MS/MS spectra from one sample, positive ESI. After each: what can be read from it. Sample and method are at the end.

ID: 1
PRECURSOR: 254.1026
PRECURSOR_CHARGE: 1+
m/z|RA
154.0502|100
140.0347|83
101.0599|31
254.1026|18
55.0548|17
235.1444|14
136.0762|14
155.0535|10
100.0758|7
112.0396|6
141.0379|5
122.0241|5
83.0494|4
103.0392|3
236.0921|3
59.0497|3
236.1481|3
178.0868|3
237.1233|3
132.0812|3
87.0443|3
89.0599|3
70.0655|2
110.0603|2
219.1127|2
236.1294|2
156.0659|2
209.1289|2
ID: The ion is C12H16NO5+. (p = 0.99). Eluted at 67 s.
Peak formulas, by exact mass: 55.0548 C4H7+; 83.0494 C5H7O+; 100.0758 C5H10NO+; 101.0599 C5H9O2+; 112.0396 C5H6NO2+; 122.0241 C6H4NO2+; 136.0762 C8H10NO+; 140.0347 C6H6NO3+; 154.0502 C7H8NO3+; 254.1026 precursor

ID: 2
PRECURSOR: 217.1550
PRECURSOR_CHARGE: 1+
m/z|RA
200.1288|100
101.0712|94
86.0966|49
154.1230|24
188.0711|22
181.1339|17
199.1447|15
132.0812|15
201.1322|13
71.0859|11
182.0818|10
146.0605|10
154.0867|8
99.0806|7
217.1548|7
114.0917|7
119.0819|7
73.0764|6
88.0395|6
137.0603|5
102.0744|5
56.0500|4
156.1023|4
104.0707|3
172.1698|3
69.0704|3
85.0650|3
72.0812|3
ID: Likely formula C10H20N2O3 ([M+H]+, ion C10H21N2O3+). Class: Carboxylic acids and derivatives. (p = 0.98). Eluted at 67 s.
Structure candidates for C10H20N2O3 [M+H]+, most likely first: CCCCCC(=O)NC(CCN)C(=O)O (in silico) 0.21; none of these 0.79
Peak formulas, by exact mass: 56.0500 C3H6N+; 71.0859 C5H11+; 73.0764 C3H9N2+; 86.0966 C5H12N+; 88.0395 C3H6NO2+; 99.0806 C6H11O+; 101.0712 C4H9N2O+; 114.0917 C6H12NO+; 119.0819 C4H11N2O2+; 132.0812 C9H10N+; 154.0867 C8H12NO2+; 154.1230 C9H16NO+; 181.1339 C10H17N2O+; 199.1447 C10H19N2O2+; 200.1288 C10H18NO3+; 217.1548 precursor

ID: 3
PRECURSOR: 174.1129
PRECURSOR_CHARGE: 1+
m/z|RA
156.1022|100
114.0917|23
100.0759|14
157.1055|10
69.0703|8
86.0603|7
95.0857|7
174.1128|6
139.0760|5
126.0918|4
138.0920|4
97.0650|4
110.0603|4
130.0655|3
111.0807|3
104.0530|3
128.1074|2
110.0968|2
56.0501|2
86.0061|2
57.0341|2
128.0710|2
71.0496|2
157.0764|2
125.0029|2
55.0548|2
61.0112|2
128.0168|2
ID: The ion is C8H16NO3+. (p = 1.00). Eluted at 70 s.
Peak formulas, by exact mass: 69.0703 C5H9+; 86.0603 C4H8NO+; 95.0857 C7H11+; 97.0650 C6H9O+; 100.0759 C5H10NO+; 114.0917 C6H12NO+; 126.0918 C7H12NO+; 138.0920 C8H12NO+; 139.0760 C8H11O2+; 156.1022 C8H14NO2+; 174.1128 precursor

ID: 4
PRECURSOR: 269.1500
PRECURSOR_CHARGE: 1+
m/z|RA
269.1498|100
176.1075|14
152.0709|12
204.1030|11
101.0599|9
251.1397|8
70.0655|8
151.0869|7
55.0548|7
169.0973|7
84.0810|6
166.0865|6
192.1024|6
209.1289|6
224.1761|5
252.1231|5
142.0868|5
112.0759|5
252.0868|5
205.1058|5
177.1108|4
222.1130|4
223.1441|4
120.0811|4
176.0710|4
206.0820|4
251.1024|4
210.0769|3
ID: The ion is C13H21N2O4+. (p = 0.94). Eluted at 76 s.
Structure candidates for C13H20N2O4 [M+H]+, most likely first: Cc1ncc(CO)c(CNC(C(=O)O)C(C)C)c1O 0.11; none of these 0.89
Peak formulas, by exact mass: 55.0548 C4H7+; 70.0655 C4H8N+; 84.0810 C5H10N+; 101.0599 C5H9O2+; 112.0759 C6H10NO+; 120.0811 C8H10N+; 142.0868 C7H12NO2+; 151.0869 C8H11N2O+; 152.0709 C8H10NO2+; 166.0865 C9H12NO2+; 169.0973 C8H13N2O2+; 176.0710 C10H10NO2+; 176.1075 C11H14NO+; 192.1024 C11H14NO2+; 204.1030 C12H14NO2+; 206.0820 C11H12NO3+; 209.1289 C11H17N2O2+; 210.0769 C10H12NO4+; 222.1130 C12H16NO3+; 223.1441 C12H19N2O2+; 251.1397 C13H19N2O3+; 252.1231 C13H18NO4+; 269.1498 precursor

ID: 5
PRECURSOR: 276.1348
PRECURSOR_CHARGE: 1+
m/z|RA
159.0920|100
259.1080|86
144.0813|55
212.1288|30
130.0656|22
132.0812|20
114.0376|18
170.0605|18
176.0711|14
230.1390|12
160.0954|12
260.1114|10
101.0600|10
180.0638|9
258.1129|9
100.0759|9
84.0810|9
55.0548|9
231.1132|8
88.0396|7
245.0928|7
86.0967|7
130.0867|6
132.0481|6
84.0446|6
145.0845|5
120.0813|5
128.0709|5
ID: The ion is C14H18N3O3+. Class: Carboxylic acids and derivatives. (p = 1.00). Eluted at 77 s.
Peak formulas, by exact mass: 55.0548 C4H7+; 84.0446 C4H6NO+; 84.0810 C5H10N+; 86.0967 C5H12N+; 88.0396 C3H6NO2+; 100.0759 C5H10NO+; 101.0600 C5H9O2+; 120.0813 C8H10N+; 128.0709 C6H10NO2+; 130.0656 C9H8N+; 130.0867 C6H12NO2+; 132.0812 C9H10N+; 144.0813 C10H10N+; 159.0920 C10H11N2+; 170.0605 C11H8NO+; 176.0711 C10H10NO2+; 231.1132 C13H15N2O2+; 245.0928 C13H13N2O3+; 259.1080 C14H15N2O3+

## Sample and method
Organism or sample type: Homo sapiens
Instrument: Q Exactive
Material: feces
Material form: lyophilized
Extract: methanol-water (1:1)
Treatment: vegan diet
Method: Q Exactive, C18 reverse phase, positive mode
Title: NIST Human Fecal Material Standards Positive Polarity
Repository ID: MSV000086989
